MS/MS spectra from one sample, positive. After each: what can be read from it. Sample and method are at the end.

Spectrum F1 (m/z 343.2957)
(57.893 51)
(80.968 63)
(92.103 96)
(183.189 69)
(240.232 999) <C15H30NO+ (loss of C4H9NO2)>
What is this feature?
Composition C19H39N2O3+; not identified further. Confidence 1.00. tR 285 s. Energy setting: 30.

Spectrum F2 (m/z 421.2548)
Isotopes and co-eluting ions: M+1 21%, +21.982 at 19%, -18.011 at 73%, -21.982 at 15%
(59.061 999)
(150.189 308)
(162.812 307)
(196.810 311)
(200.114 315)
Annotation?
No confident match or formula. tR 292 s. Energy setting: 30.

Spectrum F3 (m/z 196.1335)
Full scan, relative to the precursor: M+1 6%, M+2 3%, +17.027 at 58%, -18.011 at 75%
(78.059 165)
(92.101 542)
(109.102 277) <C8H13+ (loss of C3H5NO2)>
(122.097 395) <C8H12N+ (loss of C3H6O2)>
(136.076 999) <C8H10NO+ (loss of C3H8O)>
(137.096 230) <C9H13O+ (loss of C2H5NO)>
(155.124 216)
(178.122 440)
(196.134 574) <C11H18NO2+ (precursor)>
Which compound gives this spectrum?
Composition C11H18NO2+; not identified further. Confidence 0.99. tR 292 s. Energy setting: 30.

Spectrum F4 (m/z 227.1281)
(92.103 239)
(95.086 435) <C7H11+ (loss of C5H8O4)>
(97.065 201) <C6H9O+ (loss of C6H10O3)>
(102.129 889)
(109.065 545) <C7H9O+ (loss of C5H10O3)>
(111.044 231) <C6H7O2+ (loss of C6H12O2)>
(121.102 398) <C9H13+ (loss of C3H6O4)>
(123.081 999) <C8H11O+ (loss of C4H8O3)>
(139.112 243) <C9H15O+ (loss of C3H4O3)>
(149.024 301)
(149.097 364) <C10H13O+ (loss of C2H6O3)>
(151.148 299)
(167.106 280)
(169.086 485) <C9H13O3+ (loss of C3H6O)>
What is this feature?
Ion C12H19O4+, likely [M+H]+ of C12H18O4; structure open. Confidence 0.94. tR 270 s. Energy setting: 30.

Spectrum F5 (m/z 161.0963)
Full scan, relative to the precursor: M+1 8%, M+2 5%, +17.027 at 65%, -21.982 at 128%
(71.897 137)
(83.086 337)
(92.102 264)
(101.060 287)
(101.097 574)
(105.070 264) <C8H9+ (loss of C3H4O)>
(107.086 137) <C8H11+ (loss of C3H2O)>
(119.085 466) <C9H11+ (loss of C2H2O)>
(133.101 656) <C10H13+ (loss of CO)>
(143.086 224) <C11H11+ (loss of H2O)>
(161.096 999) <C11H13O+ (precursor)>
Best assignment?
Composition C11H13O+; not identified further. Confidence 1.00. tR 267 s. Energy setting: 30.

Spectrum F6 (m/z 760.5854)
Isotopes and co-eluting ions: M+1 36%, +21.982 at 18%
(86.097 93) <C5H12N+>
(92.105 124)
(152.871 85)
(184.074 999) <C5H15NO4P+>
(613.933 110)
(753.530 150)
Which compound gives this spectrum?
Lipid: PC 34:1 (C42H82NO8P, [M+H]+). tR 291 s. Energy setting: 30.

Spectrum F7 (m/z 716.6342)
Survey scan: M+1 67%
(90.964 697)
(92.105 554)
(205.216 606)
(242.295 590)
(280.250 715)
(369.352 999) <C27H45+>
(426.973 633)
(466.015 686)
What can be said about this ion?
Fragments are those of a cholesteryl ester. Mass fits CE 22:5, C49H78O2, as [M+NH4]+. tR 259 s. Energy setting: 30.

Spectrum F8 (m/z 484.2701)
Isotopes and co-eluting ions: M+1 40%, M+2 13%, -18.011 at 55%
(50.945 48)
(59.061 48)
(63.896 44)
(74.066 41)
(88.113 233)
(91.055 199) <C7H7+>
(92.104 77)
(102.128 59)
(135.081 561) <C9H11O+>
(209.117 999) <C12H17O3+>
(222.210 60)
(316.004 56)
What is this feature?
Composition C28H38NO6+; not identified further. Likely class: Benzene and substituted derivatives. Confidence 0.99. tR 279 s. Energy setting: 30.

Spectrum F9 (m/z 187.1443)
(60.082 351) <C3H10N+ (loss of C6H9NO2)>
(67.022 100)
(92.102 374)
(104.993 227)
(109.065 228) <C7H9O+ (loss of C2H10N2O)>
(127.076 397) <C7H11O2+ (loss of C2H8N2)>
(128.961 111)
(136.877 133)
(145.097 999) <C6H13N2O2+ (loss of C3H6)>
(187.147 236) <C9H19N2O2+ (precursor)>
What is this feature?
Composition C9H19N2O2+; not identified further. This ion alone may not settle the call. Confidence 0.95. tR 289 s. Energy setting: 30.

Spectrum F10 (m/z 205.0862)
(57.071 357) <C4H9+ (loss of C8H4O3)>
(92.104 27)
(121.904 23)
(149.023 999) <C8H5O3+ (loss of C4H8)>
(159.117 32)
Which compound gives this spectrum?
Composition C12H13O3+; not identified further. Confidence 0.92. tR 272 s. Energy setting: 30.
Ranked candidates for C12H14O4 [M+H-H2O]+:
- 0.30 Monobutyl phthalate, CCCCOC(=O)c1ccccc1C(=O)O
- 0.08 Diethyl phthalate, CCOC(=O)c1ccccc1C(=O)OCC
- 0.62 not listed

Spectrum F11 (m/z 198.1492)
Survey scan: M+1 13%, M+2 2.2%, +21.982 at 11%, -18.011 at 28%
(85.902 36)
(90.959 36)
(92.103 62)
(98.097 78) <C6H12N+ (loss of C5H8O2)>
(100.113 45) <C6H14N+ (loss of C5H6O2)>
(101.060 71) <C5H9O2+ (loss of C6H11N)>
(113.142 38)
(121.102 134) <C9H13+ (loss of C2H7NO2)>
(122.097 66) <C8H12N+ (loss of C3H8O2)>
(123.081 999) <C8H11O+ (loss of C3H9NO)>
(138.091 77) <C8H12NO+ (loss of C3H8O)>
(141.091 119) <C8H13O2+ (loss of C3H7N)>
(181.123 292) <C11H17O2+ (loss of NH3)>
(198.149 442) <C11H20NO2+ (precursor)>
What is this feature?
Composition C11H20NO2+; not identified further. Confidence 1.00. tR 268 s. Energy setting: 30.

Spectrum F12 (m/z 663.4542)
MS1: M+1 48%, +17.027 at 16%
(55.030 62)
(59.061 61)
(92.051 48)
(92.103 129)
(287.219 68)
(383.140 178)
(439.203 373)
(495.266 999) <C30H40O4P+ (loss of C12H24)>
(498.186 71)
(551.328 344)
(598.856 65)
(607.393 125) <C38H56O4P+ (loss of C4H8)>
Annotation?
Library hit: Tris(2,4-di-tert-butylphenyl)phosphate; C42H63O4P; [M+H]+; CC(C)(C)c1ccc(OP(=O)(Oc2ccc(C(C)(C)C)cc2C(C)(C)C)Oc2ccc(C(C)(C)C)cc2C(C)(C)C)c(C(C)(C)C)c1. Compound class: Organic phosphoric acids and derivatives. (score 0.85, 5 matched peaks). tR 281 s. Energy setting: 30.

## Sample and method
Organism or sample type: Homo sapiens
MS platform: Thermo Q Exactive Orbitrap
Sample: material: melanoma cells; strain: A375; method: positive ion mode, C18 reversed phase; extract: methanol; chromatography: Reversed phase; Phenomenex Kinetex C18 (30 x 2.1mm,1.7 um)
Data set: Ranolazine induced metabolic rewiring improves melanoma responses to targeted therapy and immunotherapy - lipidomics
